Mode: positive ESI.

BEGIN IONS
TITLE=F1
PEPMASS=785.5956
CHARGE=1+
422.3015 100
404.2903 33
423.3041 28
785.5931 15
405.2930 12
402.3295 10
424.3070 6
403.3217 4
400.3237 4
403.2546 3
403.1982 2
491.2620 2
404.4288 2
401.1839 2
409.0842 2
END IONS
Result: Ion C52H78N2NaO2+, likely [2M+Na]+ of C26H39NO; structure open. Likely class: Prenol lipids. Another ion of the same compound would help confirm this. Confidence 0.93. It comes off at 7.9 min.
Peak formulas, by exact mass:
- m/z 404.2903 C26H39NNaO+
- m/z 422.3015 C26H41NNaO2+
- m/z 785.5931 C52H78N2NaO2+ (precursor)

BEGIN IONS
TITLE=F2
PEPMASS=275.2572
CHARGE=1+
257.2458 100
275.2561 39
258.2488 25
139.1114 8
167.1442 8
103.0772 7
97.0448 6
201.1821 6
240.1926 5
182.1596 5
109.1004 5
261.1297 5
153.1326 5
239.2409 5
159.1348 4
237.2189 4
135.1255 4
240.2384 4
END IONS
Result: Composition C16H35O3+; not identified further. Another ion of the same compound would help confirm this. Confidence 0.92. It comes off at 8.2 min.
Peak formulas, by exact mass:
- m/z 109.1004 C8H13+
- m/z 139.1114 C9H15O+
- m/z 257.2458 C16H33O2+ loss of H2O
- m/z 275.2561 C16H35O3+ (precursor)

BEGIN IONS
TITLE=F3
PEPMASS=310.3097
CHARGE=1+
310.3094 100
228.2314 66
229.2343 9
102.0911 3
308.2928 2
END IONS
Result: Ion C20H40NO+, likely [M+H]+ of C20H39NO; structure open. Confidence 0.92. It comes off at 8.3 min.
Structure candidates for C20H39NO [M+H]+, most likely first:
- N-cyclohexyltetradecanamide, CCCCCCCCCCCCCC(=O)NC1CCCCC1, p=31%
- none of these, p=69%
Peak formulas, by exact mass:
- m/z 102.0911 C5H12NO+
- m/z 228.2314 C14H30NO+ loss of C6H10
- m/z 310.3094 C20H40NO+ (precursor)

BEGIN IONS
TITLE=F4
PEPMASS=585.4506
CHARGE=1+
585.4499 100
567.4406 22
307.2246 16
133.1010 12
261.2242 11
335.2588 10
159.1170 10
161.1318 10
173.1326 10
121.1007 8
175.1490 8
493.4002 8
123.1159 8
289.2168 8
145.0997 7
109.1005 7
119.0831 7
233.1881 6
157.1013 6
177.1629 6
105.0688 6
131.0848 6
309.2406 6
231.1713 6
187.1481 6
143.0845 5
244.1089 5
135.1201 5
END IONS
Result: Composition C37H61O5+; not identified further. Likely class: Glycerolipids. Confidence 0.99. It comes off at 8.6 min.
Peak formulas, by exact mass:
- m/z 105.0688 C8H9+
- m/z 109.1005 C8H13+
- m/z 121.1007 C9H13+
- m/z 123.1159 C9H15+
- m/z 131.0848 C10H11+
- m/z 133.1010 C10H13+
- m/z 143.0845 C11H11+
- m/z 145.0997 C11H13+
- m/z 157.1013 C12H13+
- m/z 159.1170 C12H15+
- m/z 161.1318 C12H17+
- m/z 173.1326 C13H17+
- m/z 177.1629 C13H21+
- m/z 187.1481 C14H19+
- m/z 233.1881 C16H25O+
- m/z 244.1089 C15H16O3+•
- m/z 289.2168 C19H29O2+
- m/z 307.2246 C19H31O3+
- m/z 309.2406 C19H33O3+
- m/z 335.2588 C21H35O3+
- m/z 493.4002 C34H53O2+ loss of C3H8O3
- m/z 567.4406 C37H59O4+ loss of H2O
- m/z 585.4499 C37H61O5+ (precursor)

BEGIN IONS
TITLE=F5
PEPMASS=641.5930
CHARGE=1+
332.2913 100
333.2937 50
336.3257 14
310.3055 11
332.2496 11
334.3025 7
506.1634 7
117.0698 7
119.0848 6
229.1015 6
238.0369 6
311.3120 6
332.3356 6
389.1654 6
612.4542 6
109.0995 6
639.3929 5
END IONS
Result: Composition C40H78N2NaO2+; not identified further. Confidence 0.94. It comes off at 8.8 min.
Peak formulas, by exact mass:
- m/z 117.0698 C9H9+
- m/z 119.0848 C9H11+
- m/z 332.2913 C20H39NNaO+
- m/z 336.3257 C22H42NO+

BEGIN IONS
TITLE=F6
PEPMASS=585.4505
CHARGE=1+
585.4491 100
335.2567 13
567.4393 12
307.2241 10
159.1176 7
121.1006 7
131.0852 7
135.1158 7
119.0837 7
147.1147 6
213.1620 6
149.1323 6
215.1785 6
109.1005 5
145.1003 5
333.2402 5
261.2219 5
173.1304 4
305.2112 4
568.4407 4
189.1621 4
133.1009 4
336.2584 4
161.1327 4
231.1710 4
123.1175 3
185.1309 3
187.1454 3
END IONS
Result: Tentative composition C37H61O5+. It comes off at 9.5 min.
Peak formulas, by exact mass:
- m/z 109.1005 C8H13+
- m/z 121.1006 C9H13+
- m/z 131.0852 C10H11+
- m/z 133.1009 C10H13+
- m/z 135.1158 C10H15+
- m/z 145.1003 C11H13+
- m/z 149.1323 C11H17+
- m/z 161.1327 C12H17+
- m/z 185.1309 C14H17+
- m/z 213.1620 C16H21+
- m/z 215.1785 C16H23+
- m/z 305.2112 C19H29O3+
- m/z 333.2402 C21H33O3+
- m/z 335.2567 C21H35O3+
- m/z 567.4393 C37H59O4+ loss of H2O
- m/z 585.4491 C37H61O5+ (precursor)

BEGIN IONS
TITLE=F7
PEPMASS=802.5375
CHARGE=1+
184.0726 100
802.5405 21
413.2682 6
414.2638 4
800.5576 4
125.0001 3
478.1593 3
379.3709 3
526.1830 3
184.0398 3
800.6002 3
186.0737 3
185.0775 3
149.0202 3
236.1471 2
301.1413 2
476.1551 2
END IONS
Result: Level 3: PC 38:8 | C46H76NO8P | [M+H]+. It comes off at 9.7 min.
Peak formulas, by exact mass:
- m/z 184.0726 C5H15NO4P+
- m/z 413.2682 C26H37O4+
- m/z 414.2638 C25H36NO4+
- m/z 802.5405 C46H77NO8P+ (precursor)

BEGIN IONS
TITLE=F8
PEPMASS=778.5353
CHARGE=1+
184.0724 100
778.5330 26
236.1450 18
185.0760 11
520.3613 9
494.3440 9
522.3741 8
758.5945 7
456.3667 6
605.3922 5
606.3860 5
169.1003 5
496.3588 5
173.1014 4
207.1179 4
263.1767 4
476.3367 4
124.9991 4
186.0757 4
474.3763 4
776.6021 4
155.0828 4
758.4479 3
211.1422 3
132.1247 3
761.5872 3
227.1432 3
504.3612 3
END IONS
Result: Level 3: PC 36:6 | C44H76NO8P | [M+H]+. Sum composition; the individual chains are not resolved. It comes off at 9.9 min.
Peak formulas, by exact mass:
- m/z 169.1003 C13H13+
- m/z 184.0724 C5H15NO4P+
- m/z 263.1767 C13H28O3P+
- m/z 456.3667 C26H50NO5+
- m/z 476.3367 C28H46NO5+
- m/z 605.3922 C35H58O6P+
- m/z 778.5330 C44H77NO8P+ (precursor)

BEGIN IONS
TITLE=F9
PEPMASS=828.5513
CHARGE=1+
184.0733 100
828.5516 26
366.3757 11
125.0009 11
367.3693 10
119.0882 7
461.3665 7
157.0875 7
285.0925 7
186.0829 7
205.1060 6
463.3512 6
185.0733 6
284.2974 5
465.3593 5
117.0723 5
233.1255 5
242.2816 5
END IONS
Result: phosphatidylcholine; PC 40:9; C48H78NO8P; [M+H]+. It comes off at 10.1 min.
Peak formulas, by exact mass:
- m/z 184.0733 C5H15NO4P+
- m/z 205.1060 C9H17O5+
- m/z 463.3512 C25H52O5P+
- m/z 828.5516 C48H79NO8P+ (precursor)

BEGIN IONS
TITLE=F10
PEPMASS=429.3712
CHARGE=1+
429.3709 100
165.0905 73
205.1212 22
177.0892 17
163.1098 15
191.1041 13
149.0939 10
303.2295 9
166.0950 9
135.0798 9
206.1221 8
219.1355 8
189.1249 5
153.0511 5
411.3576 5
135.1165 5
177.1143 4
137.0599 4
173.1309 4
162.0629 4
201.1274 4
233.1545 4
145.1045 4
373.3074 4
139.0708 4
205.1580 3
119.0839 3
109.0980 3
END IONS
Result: Composition C29H49O2+; not identified further. Confidence 0.99. It comes off at 10.4 min.
Peak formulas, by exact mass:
- m/z 135.0798 C9H11O+
- m/z 135.1165 C10H15+
- m/z 137.0599 C8H9O2+
- m/z 165.0905 C10H13O2+
- m/z 201.1274 C14H17O+
- m/z 205.1212 C13H17O2+
- m/z 205.1580 C14H21O+
- m/z 303.2295 C20H31O2+
- m/z 373.3074 C25H41O2+ loss of C4H8
- m/z 429.3709 C29H49O2+ (precursor)

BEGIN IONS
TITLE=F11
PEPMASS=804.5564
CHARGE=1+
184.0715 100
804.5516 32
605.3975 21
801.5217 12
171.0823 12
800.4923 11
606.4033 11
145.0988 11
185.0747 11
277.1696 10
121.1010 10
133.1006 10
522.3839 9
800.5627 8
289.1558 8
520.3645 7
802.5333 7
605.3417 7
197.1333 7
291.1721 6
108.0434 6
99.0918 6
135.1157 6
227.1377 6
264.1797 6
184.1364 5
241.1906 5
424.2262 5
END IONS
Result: phosphatidylcholine; PC 38:7; C46H78NO8P; [M+H]+. It comes off at 10.5 min.
Peak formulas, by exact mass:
- m/z 108.0434 C6H6NO+
- m/z 121.1010 C9H13+
- m/z 133.1006 C10H13+
- m/z 135.1157 C10H15+
- m/z 184.0715 C9H12O4+•
- m/z 264.1797 C12H26NO5+
- m/z 289.1558 C14H26O4P+
- m/z 424.2262 C29H30NO2+
- m/z 605.3975 C35H58O6P+
- m/z 606.4033 C35H59O6P+•
- m/z 804.5516 C46H79NO8P+ (precursor)

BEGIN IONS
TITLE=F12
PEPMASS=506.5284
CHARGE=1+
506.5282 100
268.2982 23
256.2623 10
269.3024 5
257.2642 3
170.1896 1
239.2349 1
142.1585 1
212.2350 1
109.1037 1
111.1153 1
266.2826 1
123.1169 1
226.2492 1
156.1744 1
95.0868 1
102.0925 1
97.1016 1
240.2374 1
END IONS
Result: Composition C34H68NO+; not identified further. Likely class: Fatty Acyls. Confidence 1.00. It comes off at 10.7 min.
Peak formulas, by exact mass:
- m/z 142.1585 C9H20N+
- m/z 170.1896 C11H24N+
- m/z 239.2349 C16H31O+
- m/z 256.2623 C16H34NO+
- m/z 268.2982 C18H38N+
- m/z 506.5282 C34H68NO+ (precursor)

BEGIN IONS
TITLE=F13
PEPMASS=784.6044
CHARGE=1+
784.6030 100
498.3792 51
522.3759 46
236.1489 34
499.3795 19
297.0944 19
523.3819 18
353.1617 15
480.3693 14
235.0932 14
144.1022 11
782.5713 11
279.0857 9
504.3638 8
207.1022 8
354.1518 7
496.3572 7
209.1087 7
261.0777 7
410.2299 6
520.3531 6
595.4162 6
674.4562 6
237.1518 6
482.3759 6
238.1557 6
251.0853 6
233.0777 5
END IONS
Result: Lipid: DGTS 38:6 (C48H81NO7, [M+H]+). It comes off at 11.5 min.
Peak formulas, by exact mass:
- m/z 144.1022 C7H14NO2+
- m/z 236.1489 C10H22NO5+
- m/z 251.0853 C20H11+
- m/z 261.0777 C17H11NO2+•
- m/z 279.0857 C14H15O6+
- m/z 297.0944 C14H17O7+
- m/z 353.1617 C21H23NO4+•
- m/z 354.1518 C17H24NO7+
- m/z 410.2299 C25H32NO4+
- m/z 480.3693 C28H50NO5+
- m/z 482.3759 C32H50O3+•
- m/z 498.3792 C28H52NO6+
- m/z 522.3759 C30H52NO6+
- m/z 784.6030 C48H82NO7+ (precursor)

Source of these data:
Organism or sample type: Alcyonacea (coral)
Mass spectrometer: maXis 4G
Preparation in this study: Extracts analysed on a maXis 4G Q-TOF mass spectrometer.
Method: maXis 4G, LC-MS/MS
Material: coral extract
Study: SIO coral
MassIVE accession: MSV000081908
